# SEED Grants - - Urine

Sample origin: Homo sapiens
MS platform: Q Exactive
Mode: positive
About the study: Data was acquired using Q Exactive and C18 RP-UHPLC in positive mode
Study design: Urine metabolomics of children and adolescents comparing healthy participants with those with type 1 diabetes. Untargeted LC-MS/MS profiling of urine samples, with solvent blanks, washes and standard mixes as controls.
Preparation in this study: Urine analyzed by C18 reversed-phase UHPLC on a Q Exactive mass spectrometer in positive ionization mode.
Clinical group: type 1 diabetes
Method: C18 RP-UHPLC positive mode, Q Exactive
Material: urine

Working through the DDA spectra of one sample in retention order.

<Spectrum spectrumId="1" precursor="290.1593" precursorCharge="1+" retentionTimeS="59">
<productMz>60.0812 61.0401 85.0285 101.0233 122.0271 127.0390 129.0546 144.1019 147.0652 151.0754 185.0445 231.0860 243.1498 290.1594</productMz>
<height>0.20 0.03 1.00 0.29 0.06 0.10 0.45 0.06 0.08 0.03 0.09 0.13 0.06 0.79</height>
<label>"C3H10N+" "" "C4H5O2+" "C4H5O3+" "" "C6H7O3+" "C6H9O3+" "C7H14NO2+" "C6H11O4+" "" "" "C10H15O6+" "" "C13H24NO6+ (precursor)"</label>
</Spectrum>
Lipid: CAR 6:1;O2 (C13H23NO6, [M+H]+).

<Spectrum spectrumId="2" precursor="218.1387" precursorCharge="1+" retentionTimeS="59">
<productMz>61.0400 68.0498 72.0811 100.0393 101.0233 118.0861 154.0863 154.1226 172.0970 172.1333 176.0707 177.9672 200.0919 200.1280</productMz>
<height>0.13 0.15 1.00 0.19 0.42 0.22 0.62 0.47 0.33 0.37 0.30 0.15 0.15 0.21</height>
<label>"" "C4H6N+" "C4H10N+" "C4H6NO2+" "C4H5O3+" "C5H12NO2+" "C8H12NO2+" "C9H16NO+" "C8H14NO3+" "C9H18NO2+" "" "" "" "C10H18NO3+"</label>
</Spectrum>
Composition C10H20NO4+; not identified further.

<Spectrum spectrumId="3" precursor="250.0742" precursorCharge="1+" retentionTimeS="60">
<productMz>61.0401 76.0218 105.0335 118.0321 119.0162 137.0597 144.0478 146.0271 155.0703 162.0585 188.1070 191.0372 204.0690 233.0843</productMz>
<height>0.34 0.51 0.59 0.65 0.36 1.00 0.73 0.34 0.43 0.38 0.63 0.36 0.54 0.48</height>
<label>"" "C2H6NS+" "C7H5O+" "C4H8NOS+" "C4H7O2S+" "C8H9O2+" "C6H10NOS+" "C5H8NO2S+" "C8H11O3+" "C6H12NO2S+" "" "C7H11O4S+" "C8H14NO3S+" ""</label>
</Spectrum>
C9H16NO5S+; most likely C9H15NO5S as [M+H]+. No structure assigned. Class: Carboxylic acids and derivatives.
Chance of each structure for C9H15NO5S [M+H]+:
- CC(=O)NC(CSCC(C)C(=O)O)C(=O)O: 15%
- 3-[(2R)-2-acetamido-2-carboxyethyl]sulfanylbutanoic acid, CC(=O)NC(CSC(C)CC(=O)O)C(=O)O: 10%
- other: 75%

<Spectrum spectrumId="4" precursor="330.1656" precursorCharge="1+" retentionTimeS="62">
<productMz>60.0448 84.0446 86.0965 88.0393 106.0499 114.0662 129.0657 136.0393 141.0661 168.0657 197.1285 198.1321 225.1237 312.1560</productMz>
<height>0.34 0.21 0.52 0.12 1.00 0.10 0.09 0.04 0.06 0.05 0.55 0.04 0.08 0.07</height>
<label>"C2H6NO+" "C4H6NO+" "C5H12N+" "C3H6NO2+" "C3H8NO3+" "C4H8N3O+" "C5H9N2O2+" "C7H6NO2+" "C6H9N2O2+" "C8H10NO3+" "C10H17N2O2+" "" "C11H17N2O3+" "C14H22N3O5+"</label>
</Spectrum>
Composition C14H24N3O6+; not identified further. Class: Carboxylic acids and derivatives.
Chance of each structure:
- Glu-Leu-Ser, CC(C)CC(NC(=O)C(N)CCC(=O)O)C(=O)NC(CO)C(=O)O as [M+H-H2O]+: 12%
- CC(C)CC(NC(=O)C1CCC(=O)N1)C(=O)NC(CO)C(=O)O as [M+H]+ (in silico): 7%
- Glu-Ile-Ser, CCC(C)C(NC(=O)C(N)CCC(=O)O)C(=O)NC(CO)C(=O)O as [M+H-H2O]+: 4%
- other: 77%

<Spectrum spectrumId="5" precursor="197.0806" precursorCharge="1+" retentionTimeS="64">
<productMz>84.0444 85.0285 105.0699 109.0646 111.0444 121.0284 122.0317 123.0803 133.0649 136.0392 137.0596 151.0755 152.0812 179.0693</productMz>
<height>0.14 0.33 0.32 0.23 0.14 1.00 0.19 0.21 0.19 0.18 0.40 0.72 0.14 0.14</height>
<label>"" "C4H5O2+" "C8H9+" "C7H9O+" "C6H7O2+" "C7H5O2+" "" "C8H11O+" "C9H9O+" "" "C8H9O2+" "C9H11O2+" "" "C10H11O3+"</label>
</Spectrum>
The ion is best explained as C10H13O4+.

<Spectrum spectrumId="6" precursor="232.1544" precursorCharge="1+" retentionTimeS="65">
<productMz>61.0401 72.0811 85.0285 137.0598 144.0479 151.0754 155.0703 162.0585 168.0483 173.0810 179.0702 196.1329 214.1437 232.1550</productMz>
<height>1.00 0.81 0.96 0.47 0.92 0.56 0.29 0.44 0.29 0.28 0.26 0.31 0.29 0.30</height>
<label>"" "C4H10N+" "C4H5O2+" "C8H9O2+" "" "C9H11O2+" "C8H11O3+" "" "" "C8H13O4+" "" "C11H18NO2+" "C11H20NO3+" "C11H22NO4+ (precursor)"</label>
</Spectrum>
acylcarnitine; CAR 4:0; C11H21NO4; [M+H]+. Branching and the place of the chain on the backbone are not determined.

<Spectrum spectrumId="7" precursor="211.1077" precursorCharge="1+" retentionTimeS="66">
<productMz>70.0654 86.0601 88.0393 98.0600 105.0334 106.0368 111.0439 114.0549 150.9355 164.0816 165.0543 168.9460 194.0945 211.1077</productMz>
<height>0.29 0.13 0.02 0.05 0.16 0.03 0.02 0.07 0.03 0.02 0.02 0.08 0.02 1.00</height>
<label>"C4H8N+" "C4H8NO+" "C3H6NO2+" "C5H8NO+" "C7H5O+" "" "C6H7O2+" "C5H8NO2+" "" "" "C9H9O3+" "" "" "C10H15N2O3+ (precursor)"</label>
</Spectrum>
C10H15N2O3+; most likely C10H14N2O3 as [M+H]+. No structure assigned.
Chance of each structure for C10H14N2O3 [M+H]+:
- Cyclic-Pro-hyp, O=C1C2CC(O)CN2C(=O)C2CCCN12: 26%
- other: 74%

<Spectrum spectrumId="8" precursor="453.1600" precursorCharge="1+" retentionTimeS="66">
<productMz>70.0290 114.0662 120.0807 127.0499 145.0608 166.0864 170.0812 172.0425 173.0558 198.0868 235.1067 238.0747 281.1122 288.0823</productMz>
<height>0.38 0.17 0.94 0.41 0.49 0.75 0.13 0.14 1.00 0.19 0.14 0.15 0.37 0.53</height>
<label>"C3H4NO+" "C4H8N3O+" "C8H10N+" "C5H7N2O2+" "C5H9N2O3+" "C9H12NO2+" "C8H12NO3+" "" "C6H9N2O4+" "C8H12N3O3+" "C12H15N2O3+" "" "C13H17N2O5+" "C10H14N3O7+"</label>
</Spectrum>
C19H25N4O9+; most likely C19H24N4O9 as [M+H]+. No structure assigned.
Chance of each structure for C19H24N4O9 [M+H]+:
- NCC(=O)NC(CC(=O)O)C(=O)NC(CC(=O)O)C(=O)NC(Cc1ccccc1)C(=O)O (in silico): 7%
- NC(CC(=O)O)C(=O)NCC(=O)NC(CC(=O)O)C(=O)NC(Cc1ccccc1)C(=O)O (in silico): 4%
- other: 89%

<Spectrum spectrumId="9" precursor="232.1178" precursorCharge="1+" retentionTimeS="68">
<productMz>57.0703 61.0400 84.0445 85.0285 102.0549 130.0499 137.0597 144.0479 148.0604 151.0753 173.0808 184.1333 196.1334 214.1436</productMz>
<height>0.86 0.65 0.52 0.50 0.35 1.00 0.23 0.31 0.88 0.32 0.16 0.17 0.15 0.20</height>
<label>"C4H9+" "" "C4H6NO+" "C4H5O2+" "C4H8NO2+" "C5H8NO3+" "C8H9O2+" "" "C5H10NO4+" "C9H11O2+" "C8H13O4+" "" "" ""</label>
</Spectrum>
C10H18NO5+; most likely C10H17NO5 as [M+H]+. No structure assigned. Class: Carboxylic acids and derivatives.
Chance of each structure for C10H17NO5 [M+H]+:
- CC(C)CC(=O)NC(CCC(=O)O)C(=O)O: 19%
- 2-(2-methylbutanoylamino)pentanedioic acid, CCC(C)C(=O)NC(CCC(=O)O)C(=O)O: 10%
- other: 71%

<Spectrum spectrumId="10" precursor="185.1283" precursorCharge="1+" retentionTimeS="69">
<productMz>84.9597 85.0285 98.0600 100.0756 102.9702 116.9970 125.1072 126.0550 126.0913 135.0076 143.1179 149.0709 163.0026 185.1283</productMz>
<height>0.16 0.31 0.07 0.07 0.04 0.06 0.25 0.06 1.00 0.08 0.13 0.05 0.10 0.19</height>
<label>"" "C4H5O2+" "C5H8NO+" "C5H10NO+" "" "" "C7H13N2+" "C6H8NO2+" "C7H12NO+" "" "C7H15N2O+" "" "" "C9H17N2O2+ (precursor)"</label>
</Spectrum>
C9H17N2O2+; most likely C9H16N2O2 as [M+H]+. No structure assigned.
Chance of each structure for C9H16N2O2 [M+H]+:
- N-[3-(2-oxopyrrolidin-1-yl)propyl]acetamide, CC(=O)NCCCN1CCCC1=O: 48%
- other: 52%

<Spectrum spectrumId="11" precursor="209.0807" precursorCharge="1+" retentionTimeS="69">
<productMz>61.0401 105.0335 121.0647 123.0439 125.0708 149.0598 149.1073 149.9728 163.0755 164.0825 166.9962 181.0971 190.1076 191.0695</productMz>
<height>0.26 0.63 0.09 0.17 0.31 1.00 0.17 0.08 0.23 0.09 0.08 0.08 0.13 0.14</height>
<label>"" "C7H5O+" "C8H9O+" "C7H7O2+" "" "C9H9O2+" "" "" "C10H11O2+" "" "" "" "" "C11H11O3+"</label>
</Spectrum>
C11H13O4+; most likely C11H12O4 as [M+H]+. No structure assigned.

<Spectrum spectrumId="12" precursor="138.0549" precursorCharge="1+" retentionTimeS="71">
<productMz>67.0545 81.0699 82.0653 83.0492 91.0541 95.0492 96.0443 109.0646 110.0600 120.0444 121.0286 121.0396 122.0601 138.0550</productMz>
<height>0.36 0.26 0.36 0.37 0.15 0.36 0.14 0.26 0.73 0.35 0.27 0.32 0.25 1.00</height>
<label>"C5H7+" "" "C5H8N+" "C5H7O+" "" "C6H7O+" "C5H6NO+" "" "C6H8NO+" "C7H6NO+" "C7H5O2+" "" "" "C7H8NO2+ (precursor)"</label>
</Spectrum>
Composition C7H8NO2+; not identified further.
